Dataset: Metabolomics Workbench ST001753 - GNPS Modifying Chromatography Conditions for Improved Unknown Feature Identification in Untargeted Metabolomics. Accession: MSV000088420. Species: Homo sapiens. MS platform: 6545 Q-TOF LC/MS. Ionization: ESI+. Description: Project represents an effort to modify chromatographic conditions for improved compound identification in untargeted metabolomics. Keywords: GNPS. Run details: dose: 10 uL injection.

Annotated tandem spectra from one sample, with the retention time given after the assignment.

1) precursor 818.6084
{"data": [[60.0809,4,"C3H10N+"],[184.0522,4],[184.0726,100],[185.0778,6],[371.1660,6],[760.5272,4],[760.5860,19],[761.5925,5],[805.5536,4],[811.5854,6],[818.6010,64,"C48H85NO7P+ (precursor)"]]}
2) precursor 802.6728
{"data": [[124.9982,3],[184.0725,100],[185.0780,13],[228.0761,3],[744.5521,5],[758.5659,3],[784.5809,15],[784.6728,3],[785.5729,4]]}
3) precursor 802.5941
{"data": [[59.0589,2],[86.0960,3],[124.9982,2],[184.0732,100],[185.0776,17],[186.0788,3],[187.0842,2],[758.5726,2],[784.5834,35,"C44H83NO8P+ (loss of H2O)"],[785.5806,5],[802.5958,16,"C44H85NO9P+ (precursor)"]]}
4) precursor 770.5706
{"data": [[86.0962,3],[120.9635,3],[184.0732,100],[196.0747,3],[341.2983,3],[466.3108,3],[608.5023,2],[628.5260,2],[629.5376,8],[630.5540,9,"C37H77NO4P+"],[711.4293,3],[752.5239,3],[758.5706,3],[770.5793,48]]}
5) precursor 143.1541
{"data": [[42.0331,11,"C2H4N+"],[44.0482,6,"C2H6N+ (loss of C6H13N)"],[68.0477,8],[72.0806,100,"C4H10N+ (loss of C4H9N)"],[84.0806,11,"C5H10N+ (loss of C3H9N)"],[96.0786,7],[98.0962,23,"C6H12N+ (loss of C2H7N)"],[115.0860,6],[143.1546,36,"C8H19N2+ (precursor)"]]}
6) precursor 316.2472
{"data": [[57.0686,7,"C4H9+"],[60.0812,4,"C3H10N+"],[60.8897,2],[71.0859,5,"C5H11+"],[85.0280,100,"C4H5O2+"],[113.0575,9],[137.1331,9,"C10H17+"],[144.0957,13],[155.1437,15,"C10H19O+"],[164.0750,5],[210.0885,10],[257.1803,5],[258.1773,9],[280.2354,8],[316.2484,21,"C17H34NO4+ (precursor)"]]}
7) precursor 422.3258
{"data": [[60.0816,8,"C3H10N+"],[60.0892,2],[67.0545,12,"C5H7+"],[71.0858,14,"C5H11+"],[81.0696,17,"C6H9+"],[85.0293,30,"C4H5O2+"],[97.0646,14,"C6H9O+"],[109.1003,11,"C8H13+"],[111.0792,7,"C7H11O+"],[118.1239,6],[119.0845,2,"C9H11+"],[123.9698,6],[290.0477,9],[324.1170,2],[345.1010,7],[371.2971,2],[394.2365,2],[422.3242,100,"C25H44NO4+ (precursor)"]]}
8) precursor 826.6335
{"data": [[71.0713,3],[125.0011,3],[184.0728,100],[185.0732,5],[485.0344,2],[768.5931,2],[782.5052,2],[782.5626,5,"C44H81NO8P+ (loss of C3H8)"],[808.5781,24],[809.5866,9],[826.6322,34,"C47H89NO8P+ (precursor)"]]}

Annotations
1 (818.6084): Level 3: PC O-40:7 | C48H84NO7P | [M+H]+. Retention time: 4.05 min.
2 (802.6728): Level 3: PC O-38:1 | C46H92NO7P | [M+H]+. Sum composition; the individual chains are not resolved. Retention time: 4.64 min.
3 (802.5941): Lipid PC 36:2;O (C44H84NO9P, [M+H]+); chains and positions are not fixed. Retention time: 4.82 min.
4 (770.5706): Ion formula C43H81NO8P+; adduct and structure open. (p = 0.93). Retention time: 4.76 min.
5 (143.1541): Ion formula C8H19N2+; adduct and structure open. (p = 0.98). Retention time: 5.16 min.
6 (316.2472): Ion formula C17H34NO4+; adduct and structure open. (p = 1.00). Retention time: 4.23 min.
7 (422.3258): Ion formula C25H44NO4+; adduct and structure open. Retention time: 3.72 min.
8 (826.6335): Ion formula C47H89NO8P+; adduct and structure open. Retention time: 4.11 min.
